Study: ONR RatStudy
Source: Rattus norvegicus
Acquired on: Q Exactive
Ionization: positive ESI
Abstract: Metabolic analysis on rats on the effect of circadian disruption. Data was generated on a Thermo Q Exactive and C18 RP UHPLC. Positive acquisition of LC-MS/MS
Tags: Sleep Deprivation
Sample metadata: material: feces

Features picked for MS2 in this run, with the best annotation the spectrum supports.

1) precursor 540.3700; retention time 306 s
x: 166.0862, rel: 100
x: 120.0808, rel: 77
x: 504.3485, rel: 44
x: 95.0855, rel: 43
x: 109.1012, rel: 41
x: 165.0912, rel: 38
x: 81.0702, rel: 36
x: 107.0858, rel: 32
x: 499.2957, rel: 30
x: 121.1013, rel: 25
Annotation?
C33H50NO5+; most likely C33H49NO5 as [M+H]+. No structure assigned. (p = 0.77).
Ranked candidates for C33H49NO5 [M+H]+: 0.10 Phenylalanine conjugated chenodeoxycholic acid, CC(CCC(=O)NC(Cc1ccccc1)C(=O)O)C1CCC2C3C(O)CC4CC(O)CCC4(C)C3CCC12C | 0.07 Phe-DCA, CC(CCC(=O)NC(Cc1ccccc1)C(=O)O)C1CCC2C3CCC4CC(O)CCC4(C)C3CC(O)C12C | 0.83 something else
Assigned peaks: 504.3485: C33H46NO3+ loss of 2 H2O | 166.0862: C9H12NO2+ | 165.0912: C10H13O2+ | 121.1013: C9H13+ | 120.0808: C8H10N+ | 109.1012: C8H13+ | 107.0858: C8H11+ | 95.0855: C7H11+ | 81.0702: C6H9+

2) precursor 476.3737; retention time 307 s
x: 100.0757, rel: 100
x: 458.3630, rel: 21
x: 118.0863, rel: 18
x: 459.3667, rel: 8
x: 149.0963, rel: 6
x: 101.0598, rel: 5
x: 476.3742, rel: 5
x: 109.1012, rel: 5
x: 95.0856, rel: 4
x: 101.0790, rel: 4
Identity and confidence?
Composition C29H50NO4+; not identified further. Likely class: Steroids and steroid derivatives. (p = 1.00).
Assigned peaks: 476.3742: C29H50NO4+ precursor | 458.3630: C29H48NO3+ loss of H2O | 149.0963: C10H13O+ | 118.0863: C5H12NO2+ | 109.1012: C8H13+ | 101.0598: C5H9O2+ | 100.0757: C5H10NO+ | 95.0856: C7H11+

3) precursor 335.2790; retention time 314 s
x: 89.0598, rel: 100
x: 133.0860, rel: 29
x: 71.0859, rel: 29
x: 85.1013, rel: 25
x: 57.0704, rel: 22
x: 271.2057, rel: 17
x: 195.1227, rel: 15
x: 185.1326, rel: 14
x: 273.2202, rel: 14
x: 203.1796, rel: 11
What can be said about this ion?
C18H39O5+; most likely C18H38O5 as [M+H]+. No structure assigned. Likely class: Organooxygen compounds. (p = 0.97).
Ranked candidates for C18H38O5 [M+H]+: 0.49 2-[2-[2-(2-decoxyethoxy)ethoxy]ethoxy]ethanol, CCCCCCCCCCOCCOCCOCCOCCO | 0.51 something else
Assigned peaks: 203.1796: C15H23+ loss of C3H16O5 | 195.1227: C8H19O5+ loss of C10H20 | 85.1013: C6H13+ | 71.0859: C5H11+ | 57.0704: C4H9+

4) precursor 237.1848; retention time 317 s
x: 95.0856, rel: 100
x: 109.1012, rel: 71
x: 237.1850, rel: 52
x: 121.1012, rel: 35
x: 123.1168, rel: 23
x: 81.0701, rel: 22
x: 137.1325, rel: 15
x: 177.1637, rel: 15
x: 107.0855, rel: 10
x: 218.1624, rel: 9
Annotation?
C15H25O2+; most likely C15H24O2 as [M+H]+. No structure assigned. (p = 0.87).
Assigned peaks: 237.1850: C15H25O2+ precursor | 177.1637: C13H21+ loss of C2H4O2 | 137.1325: C10H17+ loss of C5H8O2 | 123.1168: C9H15+ loss of C6H10O2 | 121.1012: C9H13+ loss of C6H12O2 | 109.1012: C8H13+ loss of C7H12O2 | 107.0855: C8H11+ loss of C7H14O2 | 95.0856: C7H11+ loss of C8H14O2 | 81.0701: C6H9+ loss of C9H16O2

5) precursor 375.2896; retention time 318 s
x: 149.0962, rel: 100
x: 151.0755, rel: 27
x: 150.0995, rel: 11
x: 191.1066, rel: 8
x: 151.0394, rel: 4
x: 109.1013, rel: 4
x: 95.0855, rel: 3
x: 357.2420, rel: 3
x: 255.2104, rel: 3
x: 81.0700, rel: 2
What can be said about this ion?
Ion formula probably C24H39O3+. (p = 0.89).
Assigned peaks: 191.1066: C12H15O2+ loss of C12H24O | 151.0755: C9H11O2+ | 149.0962: C10H13O+

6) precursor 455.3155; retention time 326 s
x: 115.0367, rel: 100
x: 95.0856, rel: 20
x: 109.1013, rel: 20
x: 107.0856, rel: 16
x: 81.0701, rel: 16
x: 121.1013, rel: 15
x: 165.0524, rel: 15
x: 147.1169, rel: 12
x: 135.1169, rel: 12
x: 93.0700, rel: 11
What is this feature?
Composition C27H44NaO4+; not identified further. This ion alone may not settle the call. (p = 0.95).
Assigned peaks: 165.0524: C7H10NaO3+ | 147.1169: C11H15+ | 135.1169: C10H15+ | 121.1013: C9H13+ | 115.0367: C3H8NaO3+ | 109.1013: C8H13+ | 107.0856: C8H11+ | 95.0856: C7H11+ | 93.0700: C7H9+ | 81.0701: C6H9+

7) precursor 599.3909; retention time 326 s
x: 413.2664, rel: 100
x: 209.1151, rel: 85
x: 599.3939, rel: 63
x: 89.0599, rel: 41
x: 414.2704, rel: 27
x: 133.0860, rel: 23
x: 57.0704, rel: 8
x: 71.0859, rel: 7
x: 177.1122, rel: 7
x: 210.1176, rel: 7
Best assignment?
C34H56NaO7+; most likely C34H56O7 as [M+Na]+. No structure assigned. Likely class: Steroids and steroid derivatives. (p = 0.95).
Assigned peaks: 599.3939: C34H56NaO7+ precursor | 209.1151: C10H18NaO3+ | 71.0859: C5H11+ | 57.0704: C4H9+

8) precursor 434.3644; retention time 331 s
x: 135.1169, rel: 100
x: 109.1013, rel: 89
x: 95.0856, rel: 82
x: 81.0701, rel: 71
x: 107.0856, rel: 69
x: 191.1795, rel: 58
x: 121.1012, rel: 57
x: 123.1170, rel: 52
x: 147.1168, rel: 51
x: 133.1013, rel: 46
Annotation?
C27H48NO3+; most likely C27H44O3 as [M+NH4]+. No structure assigned. (p = 0.94).
Ranked candidates for C27H44O3 [M+NH4]+: 0.11 Calcitriol, C=C1C(=CC=C2CCCC3(C)C2CCC3C(C)CCCC(C)(C)O)CC(O)CC1O | 0.07 3-Epicabraleahydroxylactone, CC1(C2CCC3(C)C2CCC2C4(C)CCC(O)C(C)(C)C4CCC23C)CCC(=O)O1 | 0.06 Secalciferol, C=C1CCC(O)CC1=CC=C1CCCC2(C)C1CCC2C(C)CCC(O)C(C)(C)O | 0.03 CC(CCC(=O)C(C)(C)OO)C1CCC2C3CC=C4CCCCC4(C)C3CCC12C | 0.03 CC1(C2CCC3(C)C4CCC5C(C)(C)C(O)CCC5(C)C4CCC23C)CCC(=O)O1 | 0.70 something else
Assigned peaks: 191.1795: C14H23+ | 147.1168: C11H15+ | 135.1169: C10H15+ | 133.1013: C10H13+ | 123.1170: C9H15+ | 121.1012: C9H13+ | 109.1013: C8H13+ | 107.0856: C8H11+ | 95.0856: C7H11+ | 81.0701: C6H9+

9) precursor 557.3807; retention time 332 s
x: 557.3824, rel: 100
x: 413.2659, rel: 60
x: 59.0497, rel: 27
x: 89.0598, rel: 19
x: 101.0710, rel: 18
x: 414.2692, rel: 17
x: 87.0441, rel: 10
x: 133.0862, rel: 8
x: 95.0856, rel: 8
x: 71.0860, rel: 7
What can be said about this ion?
C32H54NaO6+; most likely C32H54O6 as [M+Na]+. No structure assigned. (p = 0.91).
Ranked candidates for C32H54O6 [M+Na]+: 0.48 CCCCCCCC(=O)OC1CCC2(C)C(C1)CC(O)C1C2CC(O)C2(C)C(C(C)CCC(=O)O)CCC12 | 0.09 CCCCCCOC(=O)CCCC(C)(C)c1cc(O)c(C(C)(C)CCCC(=O)OCCCCCC)cc1O | 0.43 something else
Assigned peaks: 557.3824: C32H54NaO6+ precursor | 413.2659: C24H38NaO4+ loss of C8H16O2 | 95.0856: C7H11+ | 87.0441: C4H7O2+ | 71.0860: C5H11+ | 59.0497: C3H7O+

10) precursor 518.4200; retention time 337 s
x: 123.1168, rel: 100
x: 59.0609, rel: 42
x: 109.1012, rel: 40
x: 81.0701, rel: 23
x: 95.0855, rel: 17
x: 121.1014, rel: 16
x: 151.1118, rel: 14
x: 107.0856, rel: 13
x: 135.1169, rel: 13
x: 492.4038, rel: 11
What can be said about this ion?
C32H56NO4+; most likely C32H52O4 as [M+NH4]+. No structure assigned. Likely class: Prenol lipids. (p = 0.96).
Assigned peaks: 492.4038: C30H54NO4+ loss of C2H2 | 151.1118: C10H15O+ | 135.1169: C10H15+ | 123.1168: C9H15+ | 121.1014: C9H13+ | 109.1012: C8H13+ | 107.0856: C8H11+ | 95.0855: C7H11+ | 81.0701: C6H9+

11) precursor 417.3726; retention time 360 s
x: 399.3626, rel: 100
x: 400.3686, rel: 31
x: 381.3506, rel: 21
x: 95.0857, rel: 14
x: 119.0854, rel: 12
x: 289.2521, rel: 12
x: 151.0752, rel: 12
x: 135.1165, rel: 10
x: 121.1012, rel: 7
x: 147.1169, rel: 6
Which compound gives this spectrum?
C28H49O2+; most likely C28H48O2 as [M+H]+. No structure assigned. (p = 0.88).
Ranked candidates for C28H48O2 [M+H]+: 0.11 CC(C)CCCC(C)C1CC(C)(O)C2C3=CCC4CC(O)CCC4(C)C3CCC12C | 0.05 CC(C)CCCC(C)C1CC(O)C2(C)C3=CCC4CC(O)CCC4(C)C3CCC12C | 0.03 CC(C)CCCC(C)C1CCC2C3C(CCC12C)C1(C)CCC(O)CC1=CC3(C)O | 0.81 something else
Assigned peaks: 399.3626: C28H47O+ loss of H2O | 381.3506: C28H45+ loss of 2 H2O | 289.2521: C20H33O+ loss of C8H16O | 151.0752: C9H11O2+ | 147.1169: C11H15+ | 135.1165: C10H15+ | 121.1012: C9H13+ | 119.0854: C9H11+ | 95.0857: C7H11+

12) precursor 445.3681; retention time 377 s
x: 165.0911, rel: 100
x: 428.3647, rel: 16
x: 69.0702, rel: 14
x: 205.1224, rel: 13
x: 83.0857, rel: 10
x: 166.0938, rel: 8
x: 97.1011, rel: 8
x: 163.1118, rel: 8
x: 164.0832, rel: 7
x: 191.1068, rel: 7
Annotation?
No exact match. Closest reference: alpha-Tocopherol, Cc1c(C)c2c(c(C)c1O)CCC(C)(CCCC(C)CCCC(C)CCCC(C)C)O2 ([M+H]+ 431.3884), shifted by +13.9793 (+O -H2). (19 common, 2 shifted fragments) Ion C29H49O3+, neutral C29H48O3. Treat the relationship as a lead only.
Assigned peaks: 205.1224: C13H17O2+ | 191.1068: C12H15O2+ | 165.0911: C10H13O2+ | 163.1118: C11H15O+ | 97.1011: C7H13+ | 83.0857: C6H11+ | 69.0702: C5H9+

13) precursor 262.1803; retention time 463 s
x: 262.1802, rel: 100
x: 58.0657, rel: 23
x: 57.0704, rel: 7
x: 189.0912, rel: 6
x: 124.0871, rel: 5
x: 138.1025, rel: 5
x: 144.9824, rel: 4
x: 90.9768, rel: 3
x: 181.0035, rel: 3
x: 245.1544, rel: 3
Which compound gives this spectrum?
Composition C16H24NO2+; not identified further. (p = 1.00).
Assigned peaks: 262.1802: C16H24NO2+ precursor | 245.1544: C16H21O2+ loss of NH3 | 189.0912: C12H13O2+ loss of C4H11N | 58.0657: C3H8N+ | 57.0704: C4H9+
